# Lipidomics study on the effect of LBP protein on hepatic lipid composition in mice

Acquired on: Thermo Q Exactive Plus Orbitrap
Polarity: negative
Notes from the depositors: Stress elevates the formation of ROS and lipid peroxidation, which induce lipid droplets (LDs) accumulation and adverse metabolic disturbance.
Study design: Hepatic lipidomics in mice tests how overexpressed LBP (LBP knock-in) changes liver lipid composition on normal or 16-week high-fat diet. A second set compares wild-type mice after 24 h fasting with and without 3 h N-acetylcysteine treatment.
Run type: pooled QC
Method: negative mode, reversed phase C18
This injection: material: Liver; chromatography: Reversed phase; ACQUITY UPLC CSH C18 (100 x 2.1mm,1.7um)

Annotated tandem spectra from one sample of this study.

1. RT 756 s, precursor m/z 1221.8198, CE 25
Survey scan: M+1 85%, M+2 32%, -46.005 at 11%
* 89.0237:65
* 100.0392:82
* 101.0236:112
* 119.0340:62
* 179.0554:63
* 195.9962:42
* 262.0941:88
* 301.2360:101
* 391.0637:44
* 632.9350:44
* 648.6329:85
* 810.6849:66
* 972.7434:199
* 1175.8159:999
Ion formula C63H117N2O20-; adduct and structure open. Class: Sphingolipids. (p = 0.97).
Peak assignments: 89.0237: C3H5O3- | 101.0236: C4H5O3- | 119.0340: C4H7O4- | 179.0554: C6H11O6- | 1175.8159: C62H115N2O18- loss of CH2O2

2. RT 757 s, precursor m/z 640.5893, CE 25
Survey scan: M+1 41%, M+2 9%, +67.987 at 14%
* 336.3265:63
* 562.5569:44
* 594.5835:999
Ion formula C39H78NO5-; adduct and structure open. Class: Sphingolipids. (p = 1.00).
Peak assignments: 336.3265: C22H42NO- | 562.5569: C37H72NO2- loss of C2H6O3 | 594.5835: C38H76NO3- loss of CH2O2

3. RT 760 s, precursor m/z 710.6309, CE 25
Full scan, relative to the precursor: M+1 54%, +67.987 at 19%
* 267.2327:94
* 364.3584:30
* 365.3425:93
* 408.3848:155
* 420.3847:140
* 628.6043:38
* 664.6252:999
Ion formula C43H84NO6-; adduct and structure open. Class: Sphingolipids. (p = 1.00).
Peak assignments: 267.2327: C17H31O2- | 365.3425: C24H45O2- | 408.3848: C26H50NO2- | 420.3847: C27H50NO2- | 664.6252: C42H82NO4- loss of CH2O2

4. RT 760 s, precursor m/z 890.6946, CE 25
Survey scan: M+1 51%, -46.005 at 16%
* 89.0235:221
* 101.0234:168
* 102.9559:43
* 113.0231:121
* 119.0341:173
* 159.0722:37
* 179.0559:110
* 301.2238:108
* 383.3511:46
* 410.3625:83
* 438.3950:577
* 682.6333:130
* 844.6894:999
Ion formula C49H96NO12-; adduct and structure open. (p = 0.97).
Peak assignments: 89.0235: C3H5O3- | 101.0234: C4H5O3- | 119.0341: C4H7O4- | 179.0559: C6H11O6- | 410.3625: C25H48NO3- | 438.3950: C27H52NO3- | 682.6333: C42H84NO5- | 844.6894: C48H94NO10- loss of CH2O2

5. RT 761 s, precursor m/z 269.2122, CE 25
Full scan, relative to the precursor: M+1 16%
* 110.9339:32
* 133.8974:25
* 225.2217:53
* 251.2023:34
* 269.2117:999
Ion formula C16H29O3-; adduct and structure open. Class: Fatty Acyls. (p = 1.00).
Peak assignments: 225.2217: C15H29O- loss of CO2 | 251.2023: C16H27O2- loss of H2O | 269.2117: C16H29O3- (precursor)

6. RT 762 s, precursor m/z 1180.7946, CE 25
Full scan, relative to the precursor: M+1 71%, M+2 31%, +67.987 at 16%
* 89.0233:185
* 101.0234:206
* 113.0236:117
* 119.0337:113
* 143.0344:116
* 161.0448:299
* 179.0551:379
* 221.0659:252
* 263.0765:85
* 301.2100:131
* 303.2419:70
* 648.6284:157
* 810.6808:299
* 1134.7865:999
Ion formula C61H114NO20-; adduct and structure open. Class: Sphingolipids. (p = 0.98).
Peak assignments: 101.0234: C4H5O3- | 113.0236: C5H5O3- | 143.0344: C6H7O4- | 161.0448: C6H9O5- | 179.0551: C6H11O6- | 221.0659: C8H13O7- | 263.0765: C10H15O8- | 810.6808: C48H92NO8- | 1134.7865: C60H112NO18- loss of CH2O2

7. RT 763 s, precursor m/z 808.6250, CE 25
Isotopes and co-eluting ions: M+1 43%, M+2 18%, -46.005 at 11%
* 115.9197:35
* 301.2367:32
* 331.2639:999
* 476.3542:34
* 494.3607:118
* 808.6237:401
Ion formula C47H87NO7P-; adduct and structure open. Class: Glycerophospholipids. (p = 1.00).
Peak assignments: 331.2639: C22H35O2- | 494.3607: C25H53NO6P- | 808.6237: C47H87NO7P- (precursor)

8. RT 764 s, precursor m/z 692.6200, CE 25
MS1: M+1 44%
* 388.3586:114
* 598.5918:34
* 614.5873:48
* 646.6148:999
Ion formula C43H82NO5-; adduct and structure open. Class: Sphingolipids. (p = 1.00).
Peak assignments: 388.3586: C26H46NO- | 614.5873: C41H76NO2- loss of C2H6O3 | 646.6148: C42H80NO3- loss of CH2O2

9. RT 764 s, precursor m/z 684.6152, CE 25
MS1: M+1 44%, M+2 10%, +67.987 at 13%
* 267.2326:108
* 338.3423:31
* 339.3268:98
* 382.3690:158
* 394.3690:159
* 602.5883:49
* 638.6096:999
Ion formula C41H82NO6-; adduct and structure open. Class: Sphingolipids. (p = 1.00).
Peak assignments: 267.2326: C17H31O2- | 339.3268: C22H43O2- | 382.3690: C24H48NO2- | 394.3690: C25H48NO2- | 602.5883: C40H76NO2- loss of CH6O4 | 638.6096: C40H80NO4- loss of CH2O2

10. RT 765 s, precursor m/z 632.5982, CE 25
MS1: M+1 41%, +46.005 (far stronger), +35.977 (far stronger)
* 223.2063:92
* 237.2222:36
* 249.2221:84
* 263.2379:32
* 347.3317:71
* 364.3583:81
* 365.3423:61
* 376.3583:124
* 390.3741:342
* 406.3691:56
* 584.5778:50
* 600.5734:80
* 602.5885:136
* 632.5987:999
Ion formula C41H78NO3-; adduct and structure open. Class: Sphingolipids. (p = 1.00).
Peak assignments: 223.2063: C15H27O- | 237.2222: C16H29O- | 249.2221: C17H29O- | 263.2379: C18H31O- | 347.3317: C24H43O- | 364.3583: C24H46NO- | 365.3423: C24H45O2- | 376.3583: C25H46NO- | 390.3741: C26H48NO- | 406.3691: C26H48NO2- | 584.5778: C40H74NO- loss of CH4O2 | 600.5734: C40H74NO2- loss of CH4O | 602.5885: C40H76NO2- loss of CH2O | 632.5987: C41H78NO3- (precursor)

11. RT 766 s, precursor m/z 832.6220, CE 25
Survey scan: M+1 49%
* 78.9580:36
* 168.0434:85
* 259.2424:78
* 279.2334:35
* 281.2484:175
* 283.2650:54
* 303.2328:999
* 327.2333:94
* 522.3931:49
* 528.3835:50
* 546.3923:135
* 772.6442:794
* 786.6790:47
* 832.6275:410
Ion C49H87NO7P-, likely [M-H]- of C49H88NO7P; structure open. Class: Glycerophospholipids. (p = 0.94).
Peak assignments: 168.0434: C4H11NO4P- | 259.2424: C19H31- | 281.2484: C18H33O2- | 303.2328: C20H31O2- | 327.2333: C22H31O2- | 522.3931: C27H57NO6P- | 546.3923: C29H57NO6P- | 832.6275: C49H87NO7P- (precursor)

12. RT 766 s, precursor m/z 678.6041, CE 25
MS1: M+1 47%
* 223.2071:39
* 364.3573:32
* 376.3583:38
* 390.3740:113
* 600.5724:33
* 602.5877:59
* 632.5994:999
Ion formula C42H80NO5-; adduct and structure open. Class: Sphingolipids. (p = 1.00).
Peak assignments: 390.3740: C26H48NO- | 602.5877: C40H76NO2- loss of C2H4O3 | 632.5994: C41H78NO3- loss of CH2O2

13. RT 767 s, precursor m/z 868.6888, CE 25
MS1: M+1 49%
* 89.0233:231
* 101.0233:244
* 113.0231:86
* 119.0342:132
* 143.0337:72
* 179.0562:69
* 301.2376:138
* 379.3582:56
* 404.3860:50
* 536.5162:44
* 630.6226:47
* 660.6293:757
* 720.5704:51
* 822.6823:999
Ion formula C50H94NO10-; adduct and structure open. (p = 0.99).
Peak assignments: 119.0342: C4H7O4- | 179.0562: C6H11O6- | 301.2376: C17H33O4- | 379.3582: C25H47O2- | 660.6293: C43H82NO3- | 822.6823: C49H92NO8- loss of CH2O2

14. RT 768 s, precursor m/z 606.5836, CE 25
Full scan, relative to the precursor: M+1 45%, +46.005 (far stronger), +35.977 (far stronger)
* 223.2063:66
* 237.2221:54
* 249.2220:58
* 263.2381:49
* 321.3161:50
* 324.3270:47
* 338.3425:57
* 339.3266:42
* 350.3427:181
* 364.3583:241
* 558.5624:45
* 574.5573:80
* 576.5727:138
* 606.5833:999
Ion formula C39H76NO3-; adduct and structure open. Class: Sphingolipids. (p = 1.00).
Peak assignments: 223.2063: C15H27O- | 237.2221: C16H29O- | 249.2220: C17H29O- | 263.2381: C18H31O- | 321.3161: C22H41O- | 324.3270: C21H42NO- | 338.3425: C22H44NO- | 339.3266: C22H43O2- | 350.3427: C23H44NO- | 364.3583: C24H46NO- | 558.5624: C38H72NO- loss of CH4O2 | 574.5573: C38H72NO2- loss of CH4O | 576.5727: C38H74NO2- loss of CH2O | 606.5833: C39H76NO3- (precursor)

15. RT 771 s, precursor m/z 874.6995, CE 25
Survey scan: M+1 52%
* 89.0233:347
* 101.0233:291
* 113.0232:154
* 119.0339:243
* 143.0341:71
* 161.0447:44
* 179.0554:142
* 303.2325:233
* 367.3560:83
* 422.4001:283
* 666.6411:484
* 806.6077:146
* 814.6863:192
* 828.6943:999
Ion formula C49H96NO11-; adduct and structure open. (p = 0.92).
Peak assignments: 119.0339: C4H7O4- | 143.0341: C6H7O4- | 161.0447: C6H9O5- | 179.0554: C6H11O6- | 303.2325: C20H31O2- | 422.4001: C27H52NO2- | 666.6411: C42H84NO4- | 828.6943: C48H94NO9- loss of CH2O2

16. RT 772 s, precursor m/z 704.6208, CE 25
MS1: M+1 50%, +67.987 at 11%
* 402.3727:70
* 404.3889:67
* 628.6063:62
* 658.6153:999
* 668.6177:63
Ion formula C44H82NO5-; adduct and structure open. Class: Sphingolipids. (p = 1.00).
Peak assignments: 402.3727: C27H48NO- | 404.3889: C27H50NO- | 658.6153: C43H80NO3- loss of CH2O2

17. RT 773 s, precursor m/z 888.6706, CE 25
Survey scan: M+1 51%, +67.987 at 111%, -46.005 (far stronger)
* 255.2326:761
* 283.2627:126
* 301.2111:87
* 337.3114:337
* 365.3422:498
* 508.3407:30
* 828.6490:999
Head-group and chain ions give phosphatidylcholine: PC 16:0_24:1, C48H94NO8P, [M+HCOO]-.
Peak assignments: 255.2326: C16H31O2- | 337.3114: C22H41O2- | 365.3422: C24H45O2- | 828.6490: C47H91NO8P- loss of C2H4O2

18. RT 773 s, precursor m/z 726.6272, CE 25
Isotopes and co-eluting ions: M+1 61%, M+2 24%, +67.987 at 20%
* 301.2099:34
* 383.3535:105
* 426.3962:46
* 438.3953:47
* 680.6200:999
Ion formula C43H84NO7-; adduct and structure open. Class: Sphingolipids. (p = 1.00).
Peak assignments: 383.3535: C24H47O3- | 438.3953: C27H52NO3- | 680.6200: C42H82NO5- loss of CH2O2

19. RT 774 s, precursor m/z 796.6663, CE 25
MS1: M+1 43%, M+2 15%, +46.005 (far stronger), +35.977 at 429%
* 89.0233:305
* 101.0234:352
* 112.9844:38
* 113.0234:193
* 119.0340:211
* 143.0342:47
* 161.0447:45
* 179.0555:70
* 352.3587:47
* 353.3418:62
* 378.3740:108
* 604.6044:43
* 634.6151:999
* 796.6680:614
Lipid HexCer 41:1;O2 (C47H91NO8, [M-H]-); chains and positions are not fixed. (p = 0.98).
Peak assignments: 101.0234: C4H5O3- | 113.0234: C5H5O3- | 119.0340: C4H7O4- | 143.0342: C6H7O4- | 161.0447: C6H9O5- | 179.0555: C6H11O6- | 352.3587: C23H46NO- | 353.3418: C23H45O2- | 378.3740: C25H48NO- | 604.6044: C40H78NO2- | 634.6151: C41H80NO3- | 796.6680: C47H90NO8- (precursor)

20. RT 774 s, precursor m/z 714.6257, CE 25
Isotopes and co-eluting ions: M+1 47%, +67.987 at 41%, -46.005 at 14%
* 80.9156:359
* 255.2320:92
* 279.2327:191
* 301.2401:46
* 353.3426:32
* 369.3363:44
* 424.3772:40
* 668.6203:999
Ion formula C42H84NO7-; adduct and structure open. Class: Sphingolipids. (p = 0.98).
Peak assignments: 255.2320: C16H31O2- | 279.2327: C18H31O2- | 369.3363: C23H45O3- | 668.6203: C41H82NO5- loss of CH2O2

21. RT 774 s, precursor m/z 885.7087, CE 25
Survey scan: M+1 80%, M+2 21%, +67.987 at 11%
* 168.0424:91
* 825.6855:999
SM 44:2;O2, C49H97N2O6P, [M+HCOO]-; sphingomyelin by its class-specific fragments.
Peak assignments: 168.0424: C4H11NO4P- | 825.6855: C48H94N2O6P- loss of C2H4O2

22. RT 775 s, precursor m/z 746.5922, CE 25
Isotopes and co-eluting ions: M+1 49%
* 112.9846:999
Ion formula C43H81NNaO7-; adduct and structure open. Another ion of the same compound would help confirm this. (p = 0.97).
Peak assignments: 112.9846: C2H2NaO4-

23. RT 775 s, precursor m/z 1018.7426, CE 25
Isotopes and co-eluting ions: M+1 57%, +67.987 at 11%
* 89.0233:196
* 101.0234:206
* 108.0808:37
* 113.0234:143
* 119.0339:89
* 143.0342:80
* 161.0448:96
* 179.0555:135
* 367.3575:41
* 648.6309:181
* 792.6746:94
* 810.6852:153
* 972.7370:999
Ion formula C55H104NO15-; adduct and structure open. Class: Sphingolipids. (p = 0.99).
Peak assignments: 89.0233: C3H5O3- | 101.0234: C4H5O3- | 113.0234: C5H5O3- | 119.0339: C4H7O4- | 143.0342: C6H7O4- | 161.0448: C6H9O5- | 179.0555: C6H11O6- | 367.3575: C24H47O2- | 648.6309: C42H82NO3- | 972.7370: C54H102NO13- loss of CH2O2

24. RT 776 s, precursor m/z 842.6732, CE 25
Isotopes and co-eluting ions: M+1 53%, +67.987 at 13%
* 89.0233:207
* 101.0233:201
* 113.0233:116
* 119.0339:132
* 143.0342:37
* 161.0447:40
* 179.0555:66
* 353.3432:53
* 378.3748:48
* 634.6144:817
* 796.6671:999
Ion formula C48H92NO10-; adduct and structure open. (p = 0.99).
Peak assignments: 113.0233: C5H5O3- | 119.0339: C4H7O4- | 161.0447: C6H9O5- | 179.0555: C6H11O6- | 353.3432: C23H45O2- | 378.3748: C25H48NO- | 634.6144: C41H80NO3- | 796.6671: C47H90NO8- loss of CH2O2

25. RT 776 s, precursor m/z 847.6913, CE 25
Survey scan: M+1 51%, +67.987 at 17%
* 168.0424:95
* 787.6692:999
Lipid SM 41:0;O2 (C46H95N2O6P, [M+HCOO]-); chains and positions are not fixed. (p = 0.98).
Peak assignments: 168.0424: C4H11NO4P- | 787.6692: C45H92N2O6P- loss of C2H4O2

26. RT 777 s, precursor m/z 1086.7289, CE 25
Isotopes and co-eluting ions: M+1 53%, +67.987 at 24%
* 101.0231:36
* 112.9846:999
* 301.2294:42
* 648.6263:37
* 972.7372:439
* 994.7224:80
Ion formula C56H105NNaO17-; adduct and structure open. Another ion of the same compound would help confirm this. (p = 0.95).
Peak assignments: 112.9846: C2H2NaO4- | 972.7372: C54H102NO13-

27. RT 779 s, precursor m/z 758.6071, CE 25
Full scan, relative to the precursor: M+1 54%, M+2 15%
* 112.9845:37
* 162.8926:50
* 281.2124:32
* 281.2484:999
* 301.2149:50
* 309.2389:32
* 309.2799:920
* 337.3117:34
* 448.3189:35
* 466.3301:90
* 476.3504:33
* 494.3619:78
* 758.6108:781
C43H86NO7P, seen as [M-H]-: PE O-38:1. (ether phosphatidylethanolamine).
Peak assignments: 281.2484: C18H33O2- | 309.2799: C20H37O2- | 337.3117: C22H41O2- | 448.3189: C23H47NO5P- | 466.3301: C23H49NO6P- | 476.3504: C25H51NO5P- | 494.3619: C25H53NO6P- | 758.6108: C43H85NO7P- (precursor)

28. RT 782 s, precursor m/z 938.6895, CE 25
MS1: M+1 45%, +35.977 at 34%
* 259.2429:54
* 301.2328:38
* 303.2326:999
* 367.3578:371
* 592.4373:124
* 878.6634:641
[M+HCOO]- of PC 20:4_24:0, C52H96NO8P (rule-based lipid annotation).
Peak assignments: 259.2429: C19H31- | 303.2326: C20H31O2- | 367.3578: C24H47O2- | 878.6634: C51H93NO8P- loss of C2H4O2

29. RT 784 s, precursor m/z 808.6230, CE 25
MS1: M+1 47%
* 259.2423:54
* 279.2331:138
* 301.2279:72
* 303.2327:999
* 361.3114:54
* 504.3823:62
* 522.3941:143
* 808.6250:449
Ion C47H87NO7P-, likely [M-H]- of C47H88NO7P; structure open. Class: Glycerophospholipids. (p = 0.94).
Peak assignments: 259.2423: C19H31- | 279.2331: C18H31O2- | 303.2327: C20H31O2- | 361.3114: C24H41O2- | 504.3823: C27H55NO5P- | 808.6250: C47H87NO7P- (precursor)

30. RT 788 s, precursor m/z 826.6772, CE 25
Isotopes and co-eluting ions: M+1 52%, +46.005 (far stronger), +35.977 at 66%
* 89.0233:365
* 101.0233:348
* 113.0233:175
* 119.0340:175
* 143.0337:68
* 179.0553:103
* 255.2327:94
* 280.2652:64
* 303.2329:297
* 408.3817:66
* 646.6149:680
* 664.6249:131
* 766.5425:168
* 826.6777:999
Ion C48H92NO9-, likely [M-H]- of C48H93NO9; structure open. Class: Sphingolipids. (p = 0.98).
Peak assignments: 101.0233: C4H5O3- | 113.0233: C5H5O3- | 119.0340: C4H7O4- | 179.0553: C6H11O6- | 255.2327: C16H31O2- | 280.2652: C18H34NO- | 303.2329: C20H31O2- | 646.6149: C42H80NO3- | 664.6249: C42H82NO4- | 826.6777: C48H92NO9- (precursor)

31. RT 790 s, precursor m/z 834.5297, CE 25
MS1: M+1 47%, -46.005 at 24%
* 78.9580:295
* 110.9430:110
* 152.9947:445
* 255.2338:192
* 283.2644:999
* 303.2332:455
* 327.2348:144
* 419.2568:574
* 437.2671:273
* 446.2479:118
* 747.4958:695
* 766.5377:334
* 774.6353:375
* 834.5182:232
Ion formula C46H77NO10P-; adduct and structure open. Class: Glycerophospholipids. (p = 1.00).
Peak assignments: 78.9580: O3P- | 152.9947: C3H6O5P- | 283.2644: C18H35O2- | 303.2332: C20H31O2- | 419.2568: C21H40O6P- | 437.2671: C21H42O7P- | 446.2479: C32H32NO- | 747.4958: C43H72O8P- loss of C3H5NO2

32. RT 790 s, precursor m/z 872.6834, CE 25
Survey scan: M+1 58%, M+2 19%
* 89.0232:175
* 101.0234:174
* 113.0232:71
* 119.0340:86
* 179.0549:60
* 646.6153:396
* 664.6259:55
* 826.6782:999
Ion formula C49H94NO11-; adduct and structure open. (p = 0.98).
Peak assignments: 101.0234: C4H5O3- | 119.0340: C4H7O4- | 646.6153: C42H80NO3- | 664.6259: C42H82NO4- | 826.6782: C48H92NO9- loss of CH2O2

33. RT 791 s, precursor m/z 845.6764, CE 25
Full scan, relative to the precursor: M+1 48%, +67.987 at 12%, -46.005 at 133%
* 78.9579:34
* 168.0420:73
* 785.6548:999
Level 3: SM 41:1;O2 | C46H93N2O6P | [M+HCOO]-.
Peak assignments: 168.0420: C4H11NO4P- | 785.6548: C45H90N2O6P- loss of C2H4O2
